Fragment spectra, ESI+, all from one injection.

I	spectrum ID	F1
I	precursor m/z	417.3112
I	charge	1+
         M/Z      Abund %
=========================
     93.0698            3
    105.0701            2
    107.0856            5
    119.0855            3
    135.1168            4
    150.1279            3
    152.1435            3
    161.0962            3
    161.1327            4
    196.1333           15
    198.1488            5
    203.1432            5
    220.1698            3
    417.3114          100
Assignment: Ion C25H41N2O3+, likely [M+H]+ of C25H40N2O3; structure open. Estimated probability 0.90. RT 5.7 min.
Assigned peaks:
  m/z 93.0698 C7H9+
  m/z 105.0701 C8H9+
  m/z 107.0856 C8H11+
  m/z 119.0855 C9H11+
  m/z 135.1168 C10H15+
  m/z 150.1279 C10H16N+
  m/z 152.1435 C10H18N+
  m/z 161.0962 C11H13O+
  m/z 161.1327 C12H17+
  m/z 196.1333 C11H18NO2+
  m/z 198.1488 C11H20NO2+
  m/z 203.1432 C14H19O+
  m/z 220.1698 C14H22NO+
  m/z 417.3114 C25H41N2O3+ (precursor)

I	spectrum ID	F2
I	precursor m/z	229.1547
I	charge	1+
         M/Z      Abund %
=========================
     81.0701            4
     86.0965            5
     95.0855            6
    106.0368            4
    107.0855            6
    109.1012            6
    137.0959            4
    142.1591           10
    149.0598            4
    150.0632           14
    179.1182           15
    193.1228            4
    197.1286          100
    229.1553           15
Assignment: Ion C11H21N2O3+, likely [M+H]+ of C11H20N2O3; structure open. Estimated probability 0.97. RT 5.7 min.
Chance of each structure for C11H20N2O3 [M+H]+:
  Desthiobiotin methyl ester, COC(=O)CCCCCC1NC(=O)NC1C, p=0.27
  something else, p=0.73
Assigned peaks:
  m/z 86.0965 C5H12N+
  m/z 95.0855 C7H11+
  m/z 107.0855 C8H11+
  m/z 109.1012 C8H13+
  m/z 142.1591 C9H20N+
  m/z 179.1182 C10H15N2O+
  m/z 197.1286 C10H17N2O2+
  m/z 229.1553 C11H21N2O3+ (precursor)

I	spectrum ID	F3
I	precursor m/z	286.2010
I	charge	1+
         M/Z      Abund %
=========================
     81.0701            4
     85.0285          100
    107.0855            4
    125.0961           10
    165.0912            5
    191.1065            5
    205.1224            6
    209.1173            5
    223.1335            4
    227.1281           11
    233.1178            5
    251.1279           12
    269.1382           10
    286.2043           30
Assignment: Lipid: CAR 8:1 (C15H27NO4, [M+H]+). RT 5.7 min.
Assigned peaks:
  m/z 81.0701 C6H9+
  m/z 85.0285 C4H5O2+
  m/z 107.0855 C8H11+
  m/z 125.0961 C8H13O+
  m/z 191.1065 C12H15O2+
  m/z 205.1224 C13H17O2+
  m/z 209.1173 C12H17O3+
  m/z 223.1335 C13H19O3+
  m/z 227.1281 C12H19O4+
  m/z 286.2043 C15H28NO4+ (precursor)

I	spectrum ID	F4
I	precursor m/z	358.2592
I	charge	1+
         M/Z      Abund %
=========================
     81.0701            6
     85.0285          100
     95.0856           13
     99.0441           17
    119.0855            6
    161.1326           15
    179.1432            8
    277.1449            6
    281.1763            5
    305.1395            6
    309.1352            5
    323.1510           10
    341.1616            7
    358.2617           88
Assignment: Level 3: CAR 12:1;O | C19H35NO5 | [M+H]+. RT 5.8 min.
Assigned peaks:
  m/z 81.0701 C6H9+
  m/z 85.0285 C4H5O2+
  m/z 95.0856 C7H11+
  m/z 99.0441 C5H7O2+
  m/z 119.0855 C9H11+
  m/z 161.1326 C12H17+
  m/z 179.1432 C12H19O+
  m/z 358.2617 C19H36NO5+ (precursor)

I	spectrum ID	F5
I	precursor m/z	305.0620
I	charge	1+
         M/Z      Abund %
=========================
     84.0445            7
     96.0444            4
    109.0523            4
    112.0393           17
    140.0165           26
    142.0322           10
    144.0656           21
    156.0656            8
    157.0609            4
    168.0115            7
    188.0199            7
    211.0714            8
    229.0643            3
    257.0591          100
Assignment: Ion formula C11H17N2O4S2+; adduct and structure open. Estimated probability 0.91. RT 6.0 min.
Assigned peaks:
  m/z 84.0445 C4H6NO+
  m/z 96.0444 C5H6NO+
  m/z 112.0393 C5H6NO2+
  m/z 140.0165 C6H6NOS+
  m/z 142.0322 C6H8NOS+
  m/z 144.0656 C6H10NO3+
  m/z 156.0656 C7H10NO3+
  m/z 168.0115 C7H6NO2S+
  m/z 188.0199 C7H10NOS2+
  m/z 211.0714 C9H11N2O4+
  m/z 257.0591 C10H13N2O4S+

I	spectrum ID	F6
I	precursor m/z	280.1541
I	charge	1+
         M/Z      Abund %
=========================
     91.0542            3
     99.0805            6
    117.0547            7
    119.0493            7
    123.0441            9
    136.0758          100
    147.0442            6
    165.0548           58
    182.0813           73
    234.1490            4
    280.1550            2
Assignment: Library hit: CCCCCC(=O)NC(Cc1ccc(O)cc1)C(=O)O; C15H21NO4; [M+H]+. RT 6.0 min.
Assigned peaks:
  m/z 91.0542 C7H7+ benzyl/tropylium
  m/z 99.0805 C6H11O+
  m/z 119.0493 C8H7O+
  m/z 123.0441 C7H7O2+
  m/z 136.0758 C8H10NO+ tyrosine immonium
  m/z 147.0442 C9H7O2+
  m/z 165.0548 C9H9O3+ (piece *C(Cc1ccc(O)cc1)C(=O)O)
  m/z 182.0813 C9H12NO3+
  m/z 234.1490 C14H20NO2+
  m/z 280.1550 C15H22NO4+ (precursor)

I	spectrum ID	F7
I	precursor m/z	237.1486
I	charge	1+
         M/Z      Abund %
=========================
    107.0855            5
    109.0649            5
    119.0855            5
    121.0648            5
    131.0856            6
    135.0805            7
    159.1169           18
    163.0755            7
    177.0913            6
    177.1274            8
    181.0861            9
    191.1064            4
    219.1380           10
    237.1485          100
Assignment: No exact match. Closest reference: Dihydroartemisinin, CC1CCC2C(C)C(O)OC3OC4(C)CCC1C32OO4 ([M+H-2H2O]+ 249.1485), shifted by -12.0000 (-C). Ion formula C14H21O3+. The formula is firmer than the structure. RT 6.1 min.
Assigned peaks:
  m/z 107.0855 C8H11+
  m/z 109.0649 C7H9O+
  m/z 119.0855 C9H11+
  m/z 121.0648 C8H9O+
  m/z 131.0856 C10H11+
  m/z 135.0805 C9H11O+
  m/z 159.1169 C12H15+
  m/z 177.1274 C12H17O+
  m/z 191.1064 C12H15O2+
  m/z 219.1380 C14H19O2+
  m/z 237.1485 C14H21O3+ (precursor)

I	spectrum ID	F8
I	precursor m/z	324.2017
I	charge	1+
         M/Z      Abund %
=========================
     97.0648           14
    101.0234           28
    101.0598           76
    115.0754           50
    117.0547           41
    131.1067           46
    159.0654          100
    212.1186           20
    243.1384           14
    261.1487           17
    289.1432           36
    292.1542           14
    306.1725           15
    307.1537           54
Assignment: Ion C14H30NO7+, likely [M+NH4]+ of C14H26O7; structure open. Estimated probability 0.93. RT 6.2 min.
Assigned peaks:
  m/z 97.0648 C6H9O+
  m/z 101.0234 C4H5O3+
  m/z 101.0598 C5H9O2+
  m/z 115.0754 C6H11O2+
  m/z 117.0547 C5H9O3+
  m/z 131.1067 C7H15O2+
  m/z 159.0654 C7H11O4+

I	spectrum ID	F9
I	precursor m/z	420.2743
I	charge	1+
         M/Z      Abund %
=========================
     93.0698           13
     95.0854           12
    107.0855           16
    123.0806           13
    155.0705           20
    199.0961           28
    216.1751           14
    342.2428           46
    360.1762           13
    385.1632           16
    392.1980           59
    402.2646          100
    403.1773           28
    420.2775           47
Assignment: Ion C24H38NO5+, likely [M+H]+ of C24H37NO5; structure open. Estimated probability 0.96. RT 6.3 min.
Assigned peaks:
  m/z 93.0698 C7H9+
  m/z 95.0854 C7H11+
  m/z 107.0855 C8H11+
  m/z 123.0806 C8H11O+
  m/z 155.0705 C8H11O3+
  m/z 199.0961 C10H15O4+
  m/z 216.1751 C15H22N+
  m/z 342.2428 C22H32NO2+
  m/z 402.2646 C24H36NO4+
  m/z 420.2775 C24H38NO5+ (precursor)

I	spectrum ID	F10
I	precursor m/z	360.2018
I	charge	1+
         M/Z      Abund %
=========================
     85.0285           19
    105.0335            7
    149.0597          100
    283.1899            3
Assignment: Ion formula C17H30NO7+; adduct and structure open. Estimated probability 0.93. RT 6.5 min.
Assigned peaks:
  m/z 85.0285 C4H5O2+
  m/z 105.0335 C7H5O+
  m/z 149.0597 C9H9O2+

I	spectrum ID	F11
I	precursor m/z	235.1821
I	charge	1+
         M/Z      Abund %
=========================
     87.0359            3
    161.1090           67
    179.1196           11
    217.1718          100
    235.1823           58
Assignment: Ion C12H28O2P+, likely [M+H]+ of C12H27O2P; structure open. Estimated probability 0.82. RT 6.5 min.
Assigned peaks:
  m/z 179.1196 C8H20O2P+
  m/z 235.1823 C12H28O2P+ (precursor)

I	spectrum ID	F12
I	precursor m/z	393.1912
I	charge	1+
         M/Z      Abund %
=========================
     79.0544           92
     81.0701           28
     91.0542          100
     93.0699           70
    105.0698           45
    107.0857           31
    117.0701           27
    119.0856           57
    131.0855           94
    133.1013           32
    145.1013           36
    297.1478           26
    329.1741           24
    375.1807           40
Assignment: Ion C21H29O7+, likely [M+H]+ of C21H28O7; structure open. Estimated probability 0.88. RT 6.7 min.
Assigned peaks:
  m/z 79.0544 C6H7+
  m/z 81.0701 C6H9+
  m/z 91.0542 C7H7+
  m/z 93.0699 C7H9+
  m/z 105.0698 C8H9+
  m/z 107.0857 C8H11+
  m/z 117.0701 C9H9+
  m/z 119.0856 C9H11+
  m/z 131.0855 C10H11+
  m/z 133.1013 C10H13+
  m/z 145.1013 C11H13+
  m/z 297.1478 C19H21O3+
  m/z 329.1741 C20H25O4+
  m/z 375.1807 C21H27O6+

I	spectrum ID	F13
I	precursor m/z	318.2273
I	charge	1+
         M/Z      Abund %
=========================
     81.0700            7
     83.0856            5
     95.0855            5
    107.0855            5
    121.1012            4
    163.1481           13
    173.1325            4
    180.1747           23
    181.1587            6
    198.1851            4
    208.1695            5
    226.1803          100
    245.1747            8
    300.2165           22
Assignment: Ion C16H32NO5+, likely [M+H]+ of C16H31NO5; structure open. Class: Fatty Acyls. Estimated probability 0.99. RT 6.8 min.
Assigned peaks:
  m/z 81.0700 C6H9+
  m/z 83.0856 C6H11+
  m/z 95.0855 C7H11+
  m/z 107.0855 C8H11+
  m/z 121.1012 C9H13+
  m/z 163.1481 C12H19+
  m/z 173.1325 C13H17+
  m/z 180.1747 C12H22N+
  m/z 181.1587 C12H21O+
  m/z 208.1695 C13H22NO+
  m/z 226.1803 C13H24NO2+
  m/z 245.1747 C13H25O4+
  m/z 300.2165 C16H30NO4+

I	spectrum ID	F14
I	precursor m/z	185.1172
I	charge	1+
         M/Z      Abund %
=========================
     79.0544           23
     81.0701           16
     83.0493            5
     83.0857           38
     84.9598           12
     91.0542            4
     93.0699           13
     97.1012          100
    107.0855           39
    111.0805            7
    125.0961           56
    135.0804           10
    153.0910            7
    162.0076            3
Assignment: Ion formula C10H17O3+; adduct and structure open. Estimated probability 1.00. RT 7.1 min.
Assigned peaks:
  m/z 79.0544 C6H7+
  m/z 81.0701 C6H9+
  m/z 83.0493 C5H7O+
  m/z 83.0857 C6H11+
  m/z 93.0699 C7H9+
  m/z 97.1012 C7H13+
  m/z 107.0855 C8H11+
  m/z 111.0805 C7H11O+
  m/z 125.0961 C8H13O+
  m/z 135.0804 C9H11O+
  m/z 153.0910 C9H13O2+

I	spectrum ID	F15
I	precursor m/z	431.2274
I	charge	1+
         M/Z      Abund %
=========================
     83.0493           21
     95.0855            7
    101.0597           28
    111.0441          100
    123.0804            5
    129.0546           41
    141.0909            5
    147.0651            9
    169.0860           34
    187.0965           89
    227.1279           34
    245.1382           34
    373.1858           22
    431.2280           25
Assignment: Ion formula C21H35O9+; adduct and structure open. Estimated probability 0.92. RT 7.2 min.
Assigned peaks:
  m/z 83.0493 C5H7O+
  m/z 95.0855 C7H11+
  m/z 101.0597 C5H9O2+
  m/z 111.0441 C6H7O2+
  m/z 123.0804 C8H11O+
  m/z 129.0546 C6H9O3+
  m/z 141.0909 C8H13O2+
  m/z 147.0651 C6H11O4+
  m/z 169.0860 C9H13O3+
  m/z 187.0965 C9H15O4+
  m/z 227.1279 C12H19O4+
  m/z 245.1382 C12H21O5+
  m/z 373.1858 C18H29O8+
  m/z 431.2280 C21H35O9+ (precursor)

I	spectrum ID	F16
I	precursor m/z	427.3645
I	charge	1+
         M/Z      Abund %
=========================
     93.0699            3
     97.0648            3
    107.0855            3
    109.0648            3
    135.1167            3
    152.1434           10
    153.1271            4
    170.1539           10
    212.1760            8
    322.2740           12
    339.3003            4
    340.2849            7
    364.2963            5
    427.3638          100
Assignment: Best ion formula, uncertain: C23H47N4O3+. Estimated probability 0.79. RT 7.4 min.
Assigned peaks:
  m/z 93.0699 C7H9+
  m/z 97.0648 C6H9O+
  m/z 107.0855 C8H11+
  m/z 109.0648 C7H9O+
  m/z 135.1167 C10H15+
  m/z 152.1434 C10H18N+
  m/z 153.1271 C10H17O+
  m/z 170.1539 C10H20NO+
  m/z 212.1760 C11H22N3O+
  m/z 322.2740 C20H36NO2+
  m/z 339.3003 C20H39N2O2+
  m/z 340.2849 C20H38NO3+
  m/z 364.2963 C21H38N3O2+
  m/z 427.3638 C23H47N4O3+ (precursor)

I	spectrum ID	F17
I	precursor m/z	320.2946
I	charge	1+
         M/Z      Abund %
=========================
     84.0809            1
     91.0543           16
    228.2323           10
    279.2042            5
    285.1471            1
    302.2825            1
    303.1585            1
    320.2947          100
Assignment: Ion formula C21H38NO+; adduct and structure open. Class: Benzene and substituted derivatives. Estimated probability 1.00. RT 7.5 min.
Chance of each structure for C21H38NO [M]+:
  benzyl-(2-hydroxydodecyl)-dimethylazanium, CCCCCCCCCCC(O)C[N+](C)(C)Cc1ccccc1, p=0.18
  benzyl-(12-hydroxydodecyl)-dimethylazanium, C[N+](C)(CCCCCCCCCCCCO)Cc1ccccc1, p=0.12
  benzyl-(11-hydroxydodecyl)-dimethylazanium, CC(O)CCCCCCCCCC[N+](C)(C)Cc1ccccc1, p=0.05
  something else, p=0.65
Assigned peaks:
  m/z 84.0809 C5H10N+
  m/z 91.0543 C7H7+
  m/z 228.2323 C14H30NO+
  m/z 320.2947 C21H38NO+ (precursor)

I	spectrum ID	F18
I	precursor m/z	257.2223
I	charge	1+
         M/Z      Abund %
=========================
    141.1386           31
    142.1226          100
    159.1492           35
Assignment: Ion C14H29N2O2+, likely [M+H]+ of C14H28N2O2; structure open. Class: Fatty Acyls. Estimated probability 0.97. RT 7.6 min.
Chance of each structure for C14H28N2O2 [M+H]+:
  N-[2-(hexanoylamino)ethyl]hexanamide, CCCCCC(=O)NCCNC(=O)CCCCC, p=0.36
  2-ethyl-N-[2-(2-ethylbutanoylamino)ethyl]butanamide, CCC(CC)C(=O)NCCNC(=O)C(CC)CC, p=0.06
  something else, p=0.58
Assigned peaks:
  m/z 141.1386 C8H17N2+
  m/z 142.1226 C8H16NO+
  m/z 159.1492 C8H19N2O+

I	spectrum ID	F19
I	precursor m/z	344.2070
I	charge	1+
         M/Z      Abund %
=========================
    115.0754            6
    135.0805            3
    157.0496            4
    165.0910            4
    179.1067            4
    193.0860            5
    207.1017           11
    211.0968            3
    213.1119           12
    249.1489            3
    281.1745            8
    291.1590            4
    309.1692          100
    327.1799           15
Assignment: Ion C17H30NO6+, likely [M+NH4]+ of C17H26O6; structure open. Estimated probability 0.99. RT 7.7 min.
Assigned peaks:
  m/z 115.0754 C6H11O2+
  m/z 165.0910 C10H13O2+
  m/z 213.1119 C11H17O4+
  m/z 281.1745 C16H25O4+
  m/z 291.1590 C17H23O4+
  m/z 309.1692 C17H25O5+
  m/z 327.1799 C17H27O6+

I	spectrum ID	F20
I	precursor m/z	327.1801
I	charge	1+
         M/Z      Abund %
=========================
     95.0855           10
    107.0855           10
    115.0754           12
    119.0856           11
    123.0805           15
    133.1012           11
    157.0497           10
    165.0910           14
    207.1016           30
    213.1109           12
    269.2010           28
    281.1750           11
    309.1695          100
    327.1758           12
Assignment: Ion formula C17H27O6+; adduct and structure open. Estimated probability 0.99. May be an in-source fragment of F19. RT 7.7 min.
Assigned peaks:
  m/z 95.0855 C7H11+
  m/z 107.0855 C8H11+
  m/z 115.0754 C6H11O2+
  m/z 119.0856 C9H11+
  m/z 123.0805 C8H11O+
  m/z 133.1012 C10H13+
  m/z 157.0497 C7H9O4+
  m/z 165.0910 C10H13O2+
  m/z 207.1016 C12H15O3+
  m/z 281.1750 C16H25O4+
  m/z 309.1695 C17H25O5+

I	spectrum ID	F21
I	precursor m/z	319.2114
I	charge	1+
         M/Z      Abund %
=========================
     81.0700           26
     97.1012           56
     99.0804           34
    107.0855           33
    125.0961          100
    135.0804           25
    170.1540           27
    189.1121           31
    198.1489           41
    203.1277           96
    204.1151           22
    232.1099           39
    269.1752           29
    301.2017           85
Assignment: Ion C16H31O6+, likely [M+H]+ of C16H30O6; structure open. Class: Fatty Acyls. Estimated probability 0.98. RT 8.0 min.
Assigned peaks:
  m/z 81.0700 C6H9+
  m/z 97.1012 C7H13+
  m/z 99.0804 C6H11O+
  m/z 107.0855 C8H11+
  m/z 125.0961 C8H13O+
  m/z 135.0804 C9H11O+
  m/z 189.1121 C9H17O4+
  m/z 203.1277 C10H19O4+
  m/z 204.1151 C13H16O2+•
  m/z 269.1752 C15H25O4+
  m/z 301.2017 C16H29O5+

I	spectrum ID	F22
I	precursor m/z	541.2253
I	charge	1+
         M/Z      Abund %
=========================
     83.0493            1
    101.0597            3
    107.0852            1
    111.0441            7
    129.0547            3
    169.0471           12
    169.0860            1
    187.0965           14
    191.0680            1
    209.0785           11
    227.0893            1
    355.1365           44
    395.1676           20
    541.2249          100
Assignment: Ion C24H38NaO12+, likely [M+Na]+ of C24H38O12; structure open. Class: Carboxylic acids and derivatives. Estimated probability 0.99. RT 8.2 min.
Assigned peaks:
  m/z 101.0597 C5H9O2+
  m/z 111.0441 C6H7O2+
  m/z 129.0547 C6H9O3+
  m/z 169.0471 C6H10NaO4+
  m/z 187.0965 C9H15O4+
  m/z 209.0785 C9H14NaO4+
  m/z 355.1365 C15H24NaO8+
  m/z 395.1676 C18H28NaO8+
  m/z 541.2249 C24H38NaO12+ (precursor)

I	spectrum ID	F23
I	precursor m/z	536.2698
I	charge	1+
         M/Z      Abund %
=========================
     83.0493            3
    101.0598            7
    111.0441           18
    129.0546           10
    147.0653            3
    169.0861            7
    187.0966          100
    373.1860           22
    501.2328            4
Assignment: Ion C24H42NO12+, likely [M+NH4]+ of C24H38O12; structure open. Class: Carboxylic acids and derivatives. Estimated probability 0.98. RT 8.2 min.
Assigned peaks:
  m/z 101.0598 C5H9O2+
  m/z 111.0441 C6H7O2+
  m/z 129.0546 C6H9O3+
  m/z 169.0861 C9H13O3+
  m/z 187.0966 C9H15O4+
  m/z 373.1860 C18H29O8+
  m/z 501.2328 C24H37O11+

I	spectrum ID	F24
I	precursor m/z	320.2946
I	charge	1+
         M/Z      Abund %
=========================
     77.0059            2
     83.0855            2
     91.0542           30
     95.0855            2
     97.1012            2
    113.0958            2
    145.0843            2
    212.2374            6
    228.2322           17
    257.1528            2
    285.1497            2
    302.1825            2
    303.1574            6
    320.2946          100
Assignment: Ion formula C21H38NO+; adduct and structure open. Class: Benzene and substituted derivatives. Estimated probability 1.00. RT 8.2 min.
Chance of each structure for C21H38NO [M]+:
  benzyl-(2-hydroxydodecyl)-dimethylazanium, CCCCCCCCCCC(O)C[N+](C)(C)Cc1ccccc1, p=0.18
  benzyl-(12-hydroxydodecyl)-dimethylazanium, C[N+](C)(CCCCCCCCCCCCO)Cc1ccccc1, p=0.12
  benzyl-(11-hydroxydodecyl)-dimethylazanium, CC(O)CCCCCCCCCC[N+](C)(C)Cc1ccccc1, p=0.05
  something else, p=0.65
Assigned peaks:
  m/z 83.0855 C6H11+
  m/z 91.0542 C7H7+
  m/z 95.0855 C7H11+
  m/z 97.1012 C7H13+
  m/z 113.0958 C7H13O+
  m/z 212.2374 C14H30N+
  m/z 228.2322 C14H30NO+
  m/z 320.2946 C21H38NO+ (precursor)

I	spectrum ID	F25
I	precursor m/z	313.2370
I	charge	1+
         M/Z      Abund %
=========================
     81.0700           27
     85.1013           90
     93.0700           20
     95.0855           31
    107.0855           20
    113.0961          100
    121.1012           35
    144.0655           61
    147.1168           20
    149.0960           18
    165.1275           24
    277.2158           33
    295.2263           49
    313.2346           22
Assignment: Ion formula C18H33O4+; adduct and structure open. Estimated probability 0.99. RT 8.3 min.
Assigned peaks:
  m/z 81.0700 C6H9+
  m/z 85.1013 C6H13+
  m/z 93.0700 C7H9+
  m/z 95.0855 C7H11+
  m/z 107.0855 C8H11+
  m/z 113.0961 C7H13O+
  m/z 121.1012 C9H13+
  m/z 147.1168 C11H15+
  m/z 149.0960 C10H13O+
  m/z 165.1275 C11H17O+
  m/z 277.2158 C18H29O2+
  m/z 295.2263 C18H31O3+
  m/z 313.2346 C18H33O4+ (precursor)

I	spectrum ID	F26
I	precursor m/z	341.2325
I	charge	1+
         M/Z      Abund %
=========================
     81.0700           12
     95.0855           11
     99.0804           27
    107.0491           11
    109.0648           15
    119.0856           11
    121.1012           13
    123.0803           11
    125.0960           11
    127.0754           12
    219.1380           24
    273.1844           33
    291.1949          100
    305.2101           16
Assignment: Ion C19H33O5+, likely [M+H]+ of C19H32O5; structure open. Estimated probability 0.96. RT 8.3 min.
Assigned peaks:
  m/z 81.0700 C6H9+
  m/z 95.0855 C7H11+
  m/z 99.0804 C6H11O+
  m/z 107.0491 C7H7O+
  m/z 109.0648 C7H9O+
  m/z 119.0856 C9H11+
  m/z 121.1012 C9H13+
  m/z 123.0803 C8H11O+
  m/z 125.0960 C8H13O+
  m/z 127.0754 C7H11O2+
  m/z 273.1844 C18H25O2+
  m/z 291.1949 C18H27O3+

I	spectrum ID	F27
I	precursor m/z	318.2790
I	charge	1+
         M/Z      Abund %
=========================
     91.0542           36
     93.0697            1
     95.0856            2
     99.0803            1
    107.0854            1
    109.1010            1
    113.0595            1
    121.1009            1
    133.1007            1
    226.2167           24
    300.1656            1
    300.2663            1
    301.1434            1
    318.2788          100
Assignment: Ion formula C21H36NO+; adduct and structure open. Class: Benzene and substituted derivatives. Estimated probability 1.00. RT 8.3 min.
Assigned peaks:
  m/z 91.0542 C7H7+
  m/z 95.0856 C7H11+
  m/z 99.0803 C6H11O+
  m/z 226.2167 C14H28NO+
  m/z 318.2788 C21H36NO+ (precursor)

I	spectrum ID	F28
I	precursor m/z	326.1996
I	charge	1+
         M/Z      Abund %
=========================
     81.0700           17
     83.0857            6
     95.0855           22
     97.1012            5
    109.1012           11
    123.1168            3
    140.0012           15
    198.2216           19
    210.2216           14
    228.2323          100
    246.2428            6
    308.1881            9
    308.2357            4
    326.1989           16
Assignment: Ion C14H32NO5S+, likely [M+H]+ of C14H31NO5S; structure open. Class: Organic sulfuric acids and derivatives. Estimated probability 0.98. RT 8.6 min.
Assigned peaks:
  m/z 81.0700 C6H9+
  m/z 83.0857 C6H11+
  m/z 95.0855 C7H11+
  m/z 97.1012 C7H13+
  m/z 109.1012 C8H13+
  m/z 140.0012 C2H6NO4S+
  m/z 198.2216 C13H28N+
  m/z 228.2323 C14H30NO+
  m/z 246.2428 C14H32NO2+
  m/z 326.1989 C14H32NO5S+ (precursor)

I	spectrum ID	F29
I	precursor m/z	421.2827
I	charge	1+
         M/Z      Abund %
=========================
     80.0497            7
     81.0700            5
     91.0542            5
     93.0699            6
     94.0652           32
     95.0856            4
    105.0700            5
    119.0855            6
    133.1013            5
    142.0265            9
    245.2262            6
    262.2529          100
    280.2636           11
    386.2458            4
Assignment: Ion C20H42N2O5P+, likely [M+H]+ of C20H41N2O5P; structure open. Class: Organic phosphoric acids and derivatives. Estimated probability 0.98. RT 8.7 min.
Chance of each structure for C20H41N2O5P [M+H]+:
  CCCCCCCCCC=CCCC=CC(O)C(N)COP(=O)(O)OCCN (in silico), p=0.16
  something else, p=0.84
Assigned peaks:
  m/z 80.0497 C5H6N+
  m/z 81.0700 C6H9+
  m/z 91.0542 C7H7+
  m/z 93.0699 C7H9+
  m/z 94.0652 C6H8N+
  m/z 95.0856 C7H11+
  m/z 105.0700 C8H9+
  m/z 119.0855 C9H11+
  m/z 133.1013 C10H13+
  m/z 142.0265 C2H9NO4P+
  m/z 245.2262 C18H29+
  m/z 262.2529 C18H32N+
  m/z 280.2636 C18H34NO+

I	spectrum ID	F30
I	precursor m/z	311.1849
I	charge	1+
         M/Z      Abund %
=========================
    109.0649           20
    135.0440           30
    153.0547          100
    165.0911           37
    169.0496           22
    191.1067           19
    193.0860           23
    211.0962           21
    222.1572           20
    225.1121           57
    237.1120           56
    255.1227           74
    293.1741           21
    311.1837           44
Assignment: Ion formula C17H27O5+; adduct and structure open. Estimated probability 0.99. RT 8.7 min.
Assigned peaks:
  m/z 109.0649 C7H9O+
  m/z 135.0440 C8H7O2+
  m/z 153.0547 C8H9O3+
  m/z 165.0911 C10H13O2+
  m/z 169.0496 C8H9O4+
  m/z 191.1067 C12H15O2+
  m/z 193.0860 C11H13O3+
  m/z 211.0962 C11H15O4+
  m/z 225.1121 C12H17O4+
  m/z 237.1120 C13H17O4+
  m/z 255.1227 C13H19O5+
  m/z 293.1741 C17H25O4+
  m/z 311.1837 C17H27O5+ (precursor)

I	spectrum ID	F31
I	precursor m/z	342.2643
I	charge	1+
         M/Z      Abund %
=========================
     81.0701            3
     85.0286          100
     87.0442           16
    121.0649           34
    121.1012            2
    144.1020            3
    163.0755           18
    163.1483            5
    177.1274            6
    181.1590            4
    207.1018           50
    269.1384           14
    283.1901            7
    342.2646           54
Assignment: Level 3: CAR 12:1 | C19H35NO4 | [M+H]+. RT 8.7 min.
Assigned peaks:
  m/z 85.0286 C4H5O2+
  m/z 87.0442 C4H7O2+
  m/z 121.0649 C8H9O+
  m/z 163.0755 C10H11O2+
  m/z 163.1483 C12H19+
  m/z 177.1274 C12H17O+
  m/z 181.1590 C12H21O+
  m/z 283.1901 C16H27O4+
  m/z 342.2646 C19H36NO4+ (precursor)

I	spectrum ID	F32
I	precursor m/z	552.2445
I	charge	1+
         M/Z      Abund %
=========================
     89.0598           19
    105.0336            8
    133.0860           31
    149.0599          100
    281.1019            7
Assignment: Ion C27H38NO11+, likely [M+NH4]+ of C27H34O11; structure open. Estimated probability 0.98. RT 8.8 min.
Assigned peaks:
  m/z 89.0598 C4H9O2+
  m/z 105.0336 C7H5O+
  m/z 133.0860 C6H13O3+
  m/z 149.0599 C9H9O2+
  m/z 281.1019 C14H17O6+

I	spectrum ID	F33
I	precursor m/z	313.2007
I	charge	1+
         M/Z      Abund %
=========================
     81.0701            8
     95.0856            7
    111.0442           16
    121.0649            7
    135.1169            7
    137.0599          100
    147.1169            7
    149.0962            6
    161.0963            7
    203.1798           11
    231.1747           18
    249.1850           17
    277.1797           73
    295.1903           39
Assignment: Ion formula C17H29O5+; adduct and structure open. Estimated probability 0.99. RT 8.9 min.
Assigned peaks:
  m/z 81.0701 C6H9+
  m/z 95.0856 C7H11+
  m/z 111.0442 C6H7O2+
  m/z 121.0649 C8H9O+
  m/z 135.1169 C10H15+
  m/z 137.0599 C8H9O2+
  m/z 147.1169 C11H15+
  m/z 149.0962 C10H13O+
  m/z 161.0963 C11H13O+
  m/z 203.1798 C15H23+
  m/z 231.1747 C16H23O+
  m/z 249.1850 C16H25O2+
  m/z 277.1797 C17H25O3+
  m/z 295.1903 C17H27O4+

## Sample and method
Source given for the study: environmental samples
Mass spectrometer: Q Exactive
Setting: coral reef, Moorea
Material: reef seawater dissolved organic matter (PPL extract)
Extract: solid-phase extraction (PPL)
Data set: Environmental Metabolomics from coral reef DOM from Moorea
